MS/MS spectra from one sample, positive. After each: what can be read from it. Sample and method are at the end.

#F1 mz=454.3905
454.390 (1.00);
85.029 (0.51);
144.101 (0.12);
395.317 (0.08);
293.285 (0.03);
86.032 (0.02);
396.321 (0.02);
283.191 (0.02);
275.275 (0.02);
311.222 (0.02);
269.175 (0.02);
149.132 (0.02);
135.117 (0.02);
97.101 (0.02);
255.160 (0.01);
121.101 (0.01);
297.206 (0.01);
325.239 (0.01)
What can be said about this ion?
Fragments: 395.317 C24H43O4+, 293.285 C20H37O+, 144.101 C7H14NO2+, 85.029 C4H5O2+. [M+H]+ of CAR 20:1, C27H51NO4 (rule-based lipid annotation). RT 8.1 min.

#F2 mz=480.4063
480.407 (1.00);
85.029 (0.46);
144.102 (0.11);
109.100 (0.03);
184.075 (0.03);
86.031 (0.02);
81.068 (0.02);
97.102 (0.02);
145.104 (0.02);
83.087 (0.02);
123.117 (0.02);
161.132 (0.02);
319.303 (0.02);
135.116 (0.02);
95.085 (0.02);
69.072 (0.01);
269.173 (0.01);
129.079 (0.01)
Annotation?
Composition C29H54NO4+; not identified further. Likely class: Fatty Acyls. (p = 0.98). RT 8.3 min.

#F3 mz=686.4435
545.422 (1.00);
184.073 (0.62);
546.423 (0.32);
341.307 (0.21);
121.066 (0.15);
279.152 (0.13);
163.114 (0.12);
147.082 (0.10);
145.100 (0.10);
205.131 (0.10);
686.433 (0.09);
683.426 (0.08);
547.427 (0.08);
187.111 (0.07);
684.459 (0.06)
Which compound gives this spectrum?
No annotation. RT 8.8 min.

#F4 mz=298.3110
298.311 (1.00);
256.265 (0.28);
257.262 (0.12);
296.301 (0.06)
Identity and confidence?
Ion C19H40NO+, likely [M+H]+ of C19H39NO; structure open. Likely class: Fatty Acyls. (p = 0.98). RT 9.2 min.
Ranked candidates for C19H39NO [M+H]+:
30% Palmitoylisopropylamide, CCCCCCCCCCCCCCCC(=O)NC(C)C
3% Hexadecanoic acid propylamide, CCCCCCCCCCCCCCCC(=O)NCCC
67% something else

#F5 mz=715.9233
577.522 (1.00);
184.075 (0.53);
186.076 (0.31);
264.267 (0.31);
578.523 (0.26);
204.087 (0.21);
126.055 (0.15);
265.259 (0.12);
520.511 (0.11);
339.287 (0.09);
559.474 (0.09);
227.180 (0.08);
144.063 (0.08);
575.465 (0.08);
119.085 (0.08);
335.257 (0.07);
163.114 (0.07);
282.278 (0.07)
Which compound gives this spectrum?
No annotation. RT 9.3 min.

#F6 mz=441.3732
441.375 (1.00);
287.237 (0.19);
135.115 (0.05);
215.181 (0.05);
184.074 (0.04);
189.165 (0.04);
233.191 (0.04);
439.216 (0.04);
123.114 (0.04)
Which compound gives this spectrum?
Assigned ions: 287.237 C20H31O+, 233.191 C16H25O+, 189.165 C14H21+, 135.115 C10H15+. Composition C30H49O2+; not identified further. (p = 0.94). RT 9.4 min.
Ranked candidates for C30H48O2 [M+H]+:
11% C=C(C)C1CCC2(C)CCC3(C)C(CCC4C5(C)CCC(=O)C(C)(CO)C5CCC43C)C12
4% C=C(C)C1CCC2(C)CCC3(C)C(CCC4C5(C)CCC(O)C(C)(C=O)C5CCC43C)C12
4% OC1CCC(C2(C3CCC(O)C4CCCCC43)C3CC4CC(C3)CC2C4)C2CCCCC12
81% something else

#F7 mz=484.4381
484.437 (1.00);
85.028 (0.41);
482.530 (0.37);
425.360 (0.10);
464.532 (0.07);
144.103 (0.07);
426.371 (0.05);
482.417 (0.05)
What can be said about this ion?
Main product ions: 425.360 C26H49O4+, 85.028 C4H5O2+. Composition C29H58NO4+; not identified further. Likely class: Fatty Acyls. (p = 1.00). RT 9.4 min.

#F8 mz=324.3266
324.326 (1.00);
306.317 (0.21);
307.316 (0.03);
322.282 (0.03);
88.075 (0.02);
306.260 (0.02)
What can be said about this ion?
Peaks explained: 306.317 C21H40N+, 88.075 C4H10NO+. Composition C21H42NO+; not identified further. (p = 0.98). RT 9.6 min.
Ranked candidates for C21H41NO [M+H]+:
10% 1-(octadeca-9,12-dienylamino)propan-2-ol, CCCCCC=CCC=CCCCCCCCCNCC(C)O
4% 3-[[(9Z,12Z)-octadeca-9,12-dienyl]amino]propan-1-ol, CCCCCC=CCC=CCCCCCCCCNCCCO
86% something else

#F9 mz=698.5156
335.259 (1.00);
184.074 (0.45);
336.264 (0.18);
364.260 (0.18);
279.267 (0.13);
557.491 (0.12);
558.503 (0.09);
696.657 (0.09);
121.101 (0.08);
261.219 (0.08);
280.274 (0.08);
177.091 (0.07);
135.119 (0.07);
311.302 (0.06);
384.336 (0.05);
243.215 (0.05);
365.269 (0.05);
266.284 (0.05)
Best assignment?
Peaks explained: 558.503 C33H69NO3P+, 557.491 C37H65O3+, 335.259 C21H35O3+, 279.267 C19H35O+. Composition C39H73NO7P+; not identified further. Likely class: Glycerophospholipids. (p = 0.97). RT 9.7 min.

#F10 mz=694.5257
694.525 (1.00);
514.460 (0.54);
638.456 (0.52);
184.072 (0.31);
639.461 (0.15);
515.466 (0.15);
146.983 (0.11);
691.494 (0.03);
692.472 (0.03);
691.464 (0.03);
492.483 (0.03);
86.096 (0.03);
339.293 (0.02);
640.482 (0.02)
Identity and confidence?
No annotation. RT 9.9 min.

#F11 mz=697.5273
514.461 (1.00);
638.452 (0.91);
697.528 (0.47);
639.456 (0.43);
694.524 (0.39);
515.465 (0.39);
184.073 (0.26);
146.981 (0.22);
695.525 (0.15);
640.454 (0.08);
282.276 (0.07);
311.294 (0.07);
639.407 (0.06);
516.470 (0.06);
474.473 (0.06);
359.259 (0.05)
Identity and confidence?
Fragment formulas: 638.452 C34H66NNaO6P+, 311.294 C20H39O2+, 282.276 C18H36NO+. Ion C37H75N2NaO6P+, likely [M+Na]+ of C37H75N2O6P; structure open. Likely class: Sphingolipids. (p = 0.97). RT 9.9 min.

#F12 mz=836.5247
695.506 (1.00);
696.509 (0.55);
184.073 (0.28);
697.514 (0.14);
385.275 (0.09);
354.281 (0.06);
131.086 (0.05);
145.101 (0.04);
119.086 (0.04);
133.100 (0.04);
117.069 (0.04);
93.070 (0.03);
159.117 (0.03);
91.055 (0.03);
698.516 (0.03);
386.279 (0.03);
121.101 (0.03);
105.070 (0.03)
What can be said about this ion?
Fragments: 696.509 C43H71NO4P+, 695.506 C47H67O4+, 385.275 C25H37O3+. Composition C49H75NO8P+; not identified further. Likely class: Glycerophospholipids. (p = 0.97). RT 9.9 min.

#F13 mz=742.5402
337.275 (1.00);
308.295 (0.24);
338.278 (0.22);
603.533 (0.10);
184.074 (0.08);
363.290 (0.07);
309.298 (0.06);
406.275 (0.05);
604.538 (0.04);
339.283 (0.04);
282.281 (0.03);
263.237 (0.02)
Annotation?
Main product ions: 337.275 C21H37O3+, 308.295 C20H38NO+, 263.237 C18H31O+. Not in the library, but it fragments like PE O-34:3 offset by +42.0106 = +C2H2O. (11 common, 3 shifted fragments) Ion C41H77NO8P+, neutral C41H76NO8P. The link is tentative. RT 10.0 min.

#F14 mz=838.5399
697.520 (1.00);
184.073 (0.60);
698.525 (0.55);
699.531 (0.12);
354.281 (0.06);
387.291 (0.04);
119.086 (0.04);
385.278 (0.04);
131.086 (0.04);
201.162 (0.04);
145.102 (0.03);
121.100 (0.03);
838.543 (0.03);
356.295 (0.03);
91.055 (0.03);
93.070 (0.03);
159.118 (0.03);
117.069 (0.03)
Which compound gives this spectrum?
Peaks explained: 698.525 C43H73NO4P+, 354.281 C24H36NO+, 131.086 C10H11+, 119.086 C9H11+. Composition C49H77NO8P+; not identified further. Likely class: Glycerophospholipids. (p = 0.98). RT 10.2 min.

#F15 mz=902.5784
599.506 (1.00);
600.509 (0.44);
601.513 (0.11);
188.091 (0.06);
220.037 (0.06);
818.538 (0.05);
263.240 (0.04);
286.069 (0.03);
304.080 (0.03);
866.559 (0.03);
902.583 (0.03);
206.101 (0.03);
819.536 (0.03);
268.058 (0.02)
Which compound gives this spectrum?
Fragments: 599.506 C39H67O4+, 188.091 C8H14NO4+. Ion C47H85NO13P+, likely [M+H]+ of C47H84NO13P; structure open. Likely class: Glycerophospholipids. (p = 0.98). RT 10.2 min.
Ranked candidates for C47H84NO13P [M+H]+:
22% CCCCCC=CCC=CCCCCCCCC(=O)OCC(COP(=O)(O)OCCNCC1(O)OCC(O)C(O)C1O)OC(=O)CCCCCCCC=CCC=CCCCCC (in silico)
78% something else

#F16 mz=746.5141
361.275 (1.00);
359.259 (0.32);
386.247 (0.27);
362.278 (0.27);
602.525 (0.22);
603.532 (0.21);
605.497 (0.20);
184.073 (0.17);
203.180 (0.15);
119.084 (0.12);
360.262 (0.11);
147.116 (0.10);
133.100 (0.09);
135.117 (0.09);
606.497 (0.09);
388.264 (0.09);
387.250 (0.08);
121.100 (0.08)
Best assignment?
Fragments: 605.497 C41H65O3+, 603.532 C39H71O4+, 361.275 C23H37O3+, 359.259 C23H35O3+. Composition C43H73NO7P+; not identified further. Likely class: Glycerophospholipids. (p = 0.95). RT 10.2 min.

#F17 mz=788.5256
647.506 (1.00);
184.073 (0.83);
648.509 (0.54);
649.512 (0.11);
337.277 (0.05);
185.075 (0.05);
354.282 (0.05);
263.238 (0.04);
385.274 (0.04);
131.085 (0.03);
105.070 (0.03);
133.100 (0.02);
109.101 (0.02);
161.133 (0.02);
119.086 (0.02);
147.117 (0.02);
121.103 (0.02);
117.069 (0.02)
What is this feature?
Main product ions: 648.509 C39H71NO4P+, 354.282 C24H36NO+, 263.238 C18H31O+. Composition C45H75NO8P+; not identified further. Likely class: Glycerophospholipids. (p = 1.00). RT 10.3 min.

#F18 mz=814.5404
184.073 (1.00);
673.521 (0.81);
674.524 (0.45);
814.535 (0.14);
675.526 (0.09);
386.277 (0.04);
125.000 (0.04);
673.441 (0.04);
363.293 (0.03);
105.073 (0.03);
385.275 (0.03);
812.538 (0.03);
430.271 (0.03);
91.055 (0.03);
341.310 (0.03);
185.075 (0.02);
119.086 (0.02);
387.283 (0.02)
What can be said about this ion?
Composition C47H77NO8P+; not identified further. Likely class: Glycerophospholipids. (p = 0.99). RT 10.5 min.

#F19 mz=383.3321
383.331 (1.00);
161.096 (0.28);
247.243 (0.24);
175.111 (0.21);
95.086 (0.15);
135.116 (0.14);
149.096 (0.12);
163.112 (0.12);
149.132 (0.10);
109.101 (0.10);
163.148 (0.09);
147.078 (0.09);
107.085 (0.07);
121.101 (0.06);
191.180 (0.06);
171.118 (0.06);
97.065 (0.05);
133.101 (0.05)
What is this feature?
[M+H]+ of C27H42O; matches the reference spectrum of CC12CCC(=O)CC1=CC=C1C2CCC2(C)C1CCC2C(C)CCCC(C)C. The spectrum does not separate it from Cholest-4,6-Dien-3-One (CC(C)CCCC(C)C1CCC2C3C=CC4=CC(=O)CCC4(C)C3CCC12C). RT 10.6 min.

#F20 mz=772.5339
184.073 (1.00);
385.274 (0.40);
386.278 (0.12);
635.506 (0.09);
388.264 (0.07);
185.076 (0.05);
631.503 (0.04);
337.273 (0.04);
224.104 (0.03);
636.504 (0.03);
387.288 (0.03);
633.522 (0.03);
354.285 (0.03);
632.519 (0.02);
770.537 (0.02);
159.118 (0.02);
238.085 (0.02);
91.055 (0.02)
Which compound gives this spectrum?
Composition C45H75NO7P+; not identified further. Likely class: Glycerophospholipids. (p = 0.97). RT 10.6 min.

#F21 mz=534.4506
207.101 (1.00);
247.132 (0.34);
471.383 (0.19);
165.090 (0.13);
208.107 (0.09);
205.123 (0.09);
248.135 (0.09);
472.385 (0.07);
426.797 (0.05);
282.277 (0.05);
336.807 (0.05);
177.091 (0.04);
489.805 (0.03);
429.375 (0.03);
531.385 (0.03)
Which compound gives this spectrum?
Fragment formulas: 247.132 C15H19O3+, 207.101 C12H15O3+. Ion C33H60NO4+, likely [M+NH4]+ of C33H56O4; structure open. Likely class: Prenol lipids. (p = 0.96). RT 10.6 min.

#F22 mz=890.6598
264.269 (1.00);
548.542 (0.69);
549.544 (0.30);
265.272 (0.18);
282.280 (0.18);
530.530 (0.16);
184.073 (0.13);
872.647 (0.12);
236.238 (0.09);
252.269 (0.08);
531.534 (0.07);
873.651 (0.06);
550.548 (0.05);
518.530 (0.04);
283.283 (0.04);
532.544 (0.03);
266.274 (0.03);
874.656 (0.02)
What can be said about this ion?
Assigned ions: 872.647 C48H90NO12+, 548.542 C36H70NO2+, 530.530 C36H68NO+, 282.280 C18H36NO+, 264.269 C18H34N+, 236.238 C16H30N+. Ion C48H92NO13+, likely [M+H]+ of C48H91NO13; structure open. Likely class: Sphingolipids. (p = 0.99). RT 10.7 min.

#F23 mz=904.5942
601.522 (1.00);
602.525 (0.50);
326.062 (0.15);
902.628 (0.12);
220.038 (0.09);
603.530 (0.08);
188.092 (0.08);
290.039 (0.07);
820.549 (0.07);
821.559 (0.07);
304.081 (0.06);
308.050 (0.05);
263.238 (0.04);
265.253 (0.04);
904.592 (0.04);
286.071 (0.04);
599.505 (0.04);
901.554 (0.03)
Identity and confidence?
Peaks explained: 821.559 C43H82O12P+, 601.522 C39H69O4+, 263.238 C18H31O+, 188.092 C8H14NO4+. Ion C47H87NO13P+, likely [M+H]+ of C47H86NO13P; structure open. Likely class: Glycerophospholipids. (p = 0.94). RT 10.9 min.
Ranked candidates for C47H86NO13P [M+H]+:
10% CCCCCC=CCC=CCCCCCCCC(=O)OC(COC(=O)CCCCCCCC=CCCCCCCCC)COP(=O)(O)OCCNCC1(O)OCC(O)C(O)C1O (in silico)
90% something else

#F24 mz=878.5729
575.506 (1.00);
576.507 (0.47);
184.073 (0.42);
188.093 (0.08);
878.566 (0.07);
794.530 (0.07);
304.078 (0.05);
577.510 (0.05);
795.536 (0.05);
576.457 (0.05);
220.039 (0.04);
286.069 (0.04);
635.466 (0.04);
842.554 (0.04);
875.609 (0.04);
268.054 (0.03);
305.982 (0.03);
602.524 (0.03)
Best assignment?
Main product ions: 795.536 C41H80O12P+, 794.530 C44H77NO9P+, 575.506 C37H67O4+, 304.078 C8H19NO9P+, 188.093 C8H14NO4+. Ion C45H85NO13P+, likely [M+H]+ of C45H84NO13P; structure open. Likely class: Glycerophospholipids. (p = 0.96). RT 10.9 min.
Ranked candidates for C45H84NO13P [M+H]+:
30% CCCCCC=CCC=CCCCCCCCC(=O)OC(COC(=O)CCCCCCCCCCCCCCC)COP(=O)(O)OCCNCC1(O)OCC(O)C(O)C1O
70% something else

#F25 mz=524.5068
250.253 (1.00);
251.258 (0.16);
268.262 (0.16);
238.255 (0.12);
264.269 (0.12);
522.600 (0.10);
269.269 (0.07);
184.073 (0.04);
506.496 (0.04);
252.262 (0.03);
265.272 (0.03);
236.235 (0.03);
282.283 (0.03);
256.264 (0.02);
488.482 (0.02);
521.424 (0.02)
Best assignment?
Ion C33H66NO3+, likely [M+H]+ of C33H65NO3; structure open. Likely class: Sphingolipids. (p = 1.00). RT 11.1 min.

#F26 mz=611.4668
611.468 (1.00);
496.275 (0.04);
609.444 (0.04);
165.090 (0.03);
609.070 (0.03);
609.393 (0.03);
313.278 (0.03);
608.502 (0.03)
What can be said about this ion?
Not annotated. RT 11.1 min.

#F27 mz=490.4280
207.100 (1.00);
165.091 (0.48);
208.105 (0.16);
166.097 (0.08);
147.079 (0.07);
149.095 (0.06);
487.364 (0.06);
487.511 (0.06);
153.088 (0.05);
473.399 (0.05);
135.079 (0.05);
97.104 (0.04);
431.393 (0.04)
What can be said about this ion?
Fragments: 207.100 C12H15O3+, 165.091 C10H13O2+, 147.079 C10H11O+. Tentative: alpha-TOCHOPHERYL ACETATE (C31H52O3, [M+NH4]+), CC(=O)Oc1c(C)c(C)c2c(c1C)CCC(C)(CCCC(C)CCCC(C)CCCC(C)C)O2, or a close isomer. Branching and double-bond position are not determined by this spectrum. Belongs to Lipids and lipid-like molecules > Prenol lipids. RT 11.4 min.

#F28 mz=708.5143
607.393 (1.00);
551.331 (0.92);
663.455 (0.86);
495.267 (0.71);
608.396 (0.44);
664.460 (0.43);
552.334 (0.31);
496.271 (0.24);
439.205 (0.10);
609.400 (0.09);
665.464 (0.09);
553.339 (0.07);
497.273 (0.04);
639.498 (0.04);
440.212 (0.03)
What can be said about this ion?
No annotation. RT 11.7 min.

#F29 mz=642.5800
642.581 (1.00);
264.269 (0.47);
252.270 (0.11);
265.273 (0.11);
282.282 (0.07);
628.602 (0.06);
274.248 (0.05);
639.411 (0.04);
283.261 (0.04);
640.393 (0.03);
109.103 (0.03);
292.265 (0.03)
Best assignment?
Peaks explained: 264.269 C18H34N+, 252.270 C17H34N+. Ion C42H76NO3+, likely [M+H]+ of C42H75NO3; structure open. Likely class: Sphingolipids. (p = 0.96). RT 13.0 min.

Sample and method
Source given for the study: food metagenome
Acquired on: maXis
Material: small trout 14
Project: GFOP - subsets - Qemistree
Keywords: food, global foodomics
Repository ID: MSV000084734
